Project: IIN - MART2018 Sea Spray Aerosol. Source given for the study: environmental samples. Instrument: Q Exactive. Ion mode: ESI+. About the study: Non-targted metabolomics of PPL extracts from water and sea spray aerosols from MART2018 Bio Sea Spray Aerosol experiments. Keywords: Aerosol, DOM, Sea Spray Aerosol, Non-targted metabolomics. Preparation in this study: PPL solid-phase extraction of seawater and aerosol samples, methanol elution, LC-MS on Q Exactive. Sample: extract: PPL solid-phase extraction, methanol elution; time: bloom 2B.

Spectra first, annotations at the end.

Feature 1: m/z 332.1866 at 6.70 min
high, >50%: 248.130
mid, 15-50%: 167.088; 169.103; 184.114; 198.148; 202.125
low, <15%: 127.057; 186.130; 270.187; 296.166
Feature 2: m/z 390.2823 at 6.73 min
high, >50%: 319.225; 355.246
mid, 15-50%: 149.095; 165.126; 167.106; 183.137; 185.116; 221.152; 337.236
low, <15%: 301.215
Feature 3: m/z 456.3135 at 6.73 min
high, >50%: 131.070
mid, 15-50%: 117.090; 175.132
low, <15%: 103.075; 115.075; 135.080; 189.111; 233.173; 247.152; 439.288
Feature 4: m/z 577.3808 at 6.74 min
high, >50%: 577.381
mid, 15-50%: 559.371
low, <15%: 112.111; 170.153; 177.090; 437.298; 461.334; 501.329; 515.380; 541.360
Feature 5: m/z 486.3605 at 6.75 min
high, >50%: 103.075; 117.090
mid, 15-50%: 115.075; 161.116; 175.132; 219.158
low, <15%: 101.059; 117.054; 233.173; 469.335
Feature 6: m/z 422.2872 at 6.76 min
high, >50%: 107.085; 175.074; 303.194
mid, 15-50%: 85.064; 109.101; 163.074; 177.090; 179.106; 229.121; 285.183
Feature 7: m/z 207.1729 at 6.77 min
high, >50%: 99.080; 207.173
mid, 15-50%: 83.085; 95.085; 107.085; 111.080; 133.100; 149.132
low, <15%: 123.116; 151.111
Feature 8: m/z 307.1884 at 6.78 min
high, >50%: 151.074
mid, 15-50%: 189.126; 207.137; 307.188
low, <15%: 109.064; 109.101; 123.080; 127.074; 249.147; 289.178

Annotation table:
1 (332.1866): Ion C16H30NO4S+, likely [M+H]+ of C16H29NO4S; structure open.
Peaks: 127.057 = C7H11S+; 167.088 = C10H15S+ loss of C6H15NO4; 169.103 = C10H17S+ loss of C6H13NO4; 184.114 = C10H18NS+ loss of C6H12O4; 186.130 = C10H20NS+ loss of C6H10O4; 198.148 = C11H20NO2+ loss of C5H10O2S; 202.125 = C10H20NOS+ loss of C6H10O3; 248.130 = C11H22NO3S+ loss of C5H8O; 270.187 = C15H28NOS+ loss of CH2O3; 296.166 = C16H26NO2S+ loss of 2 H2O
2 (390.2823): Ion C20H40NO6+, likely [M+NH4]+ of C20H36O6; structure open.
Peaks: 149.095 = C10H13O+; 165.126 = C11H17O+; 167.106 = C10H15O2+; 183.137 = C11H19O2+; 185.116 = C10H17O3+; 301.215 = C20H29O2+ loss of H11NO4; 319.225 = C20H31O3+ loss of H9NO3; 337.236 = C20H33O4+ loss of 2 H2O + NH3; 355.246 = C20H35O5+ loss of H2O + NH3
3 (456.3135): Ion C21H46NO9+, likely [M+NH4]+ of C21H42O9; structure open. Likely class: Organooxygen compounds.
Ranked candidates for C21H42O9 [M+NH4]+: CC(O)COC(C)COC(C)COC(C)COC(C)COC(C)COC(C)C(=O)O (in silico), p=0.19; CC(O)COC(C)COC(C)COC(C)COC(C)COC(C)COCCC(=O)O, p=0.08; not listed, p=0.73
Peaks: 103.075 = C5H11O2+; 115.075 = C6H11O2+; 117.090 = C6H13O2+; 131.070 = C6H11O3+; 175.132 = C9H19O3+; 189.111 = C9H17O4+; 233.173 = C12H25O4+
4 (577.3808): Ion formula probably C32H53N2O7+.
Peaks: 112.111 = C7H14N+; 170.153 = C10H20NO+; 177.090 = C11H13O2+; 437.298 = C24H41N2O5+ loss of C8H12O2; 461.334 = C27H45N2O4+ loss of C5H8O3; 501.329 = C29H45N2O5+ loss of C3H8O2; 515.380 = C31H51N2O4+ loss of CH2O3; 541.360 = C32H49N2O5+ loss of 2 H2O; 559.371 = C32H51N2O6+ loss of H2O; 577.381 = C32H53N2O7+ precursor
5 (486.3605): Ion C23H52NO9+, likely [M+NH4]+ of C23H48O9; structure open.
Peaks: 101.059 = C5H9O2+; 103.075 = C5H11O2+; 115.075 = C6H11O2+; 117.054 = C5H9O3+; 117.090 = C6H13O2+; 161.116 = C8H17O3+; 175.132 = C9H19O3+; 219.158 = C11H23O4+; 233.173 = C12H25O4+; 469.335 = C23H49O9+ loss of NH3
6 (422.2872): The ion is C24H40NO5+.
Peaks: 85.064 = C5H9O+; 107.085 = C8H11+; 109.101 = C8H13+; 163.074 = C10H11O2+; 175.074 = C11H11O2+; 177.090 = C11H13O2+; 179.106 = C11H15O2+; 229.121 = C15H17O2+ loss of C9H23NO3; 303.194 = C19H27O3+ loss of C5H13NO2
7 (207.1729): Ion C14H23O+, likely [M+H]+ of C14H22O; structure open.
Peaks: 83.085 = C6H11+ loss of C8H12O; 95.085 = C7H11+ loss of C7H12O; 99.080 = C6H11O+ loss of C8H12; 107.085 = C8H11+ loss of C6H12O; 111.080 = C7H11O+ loss of C7H12; 123.116 = C9H15+ loss of C5H8O; 133.100 = C10H13+ loss of C4H10O; 149.132 = C11H17+ loss of C3H6O; 151.111 = C10H15O+ loss of C4H8; 207.173 = C14H23O+ precursor
8 (307.1884): The ion is C18H27O4+.
Peaks: 109.064 = C7H9O+ loss of C11H18O3; 123.080 = C8H11O+ loss of C10H16O3; 151.074 = C9H11O2+ loss of C9H16O2; 189.126 = C13H17O+ loss of C5H10O3; 207.137 = C13H19O2+ loss of C5H8O2; 249.147 = C15H21O3+ loss of C3H6O; 289.178 = C18H25O3+ loss of H2O; 307.188 = C18H27O4+ precursor
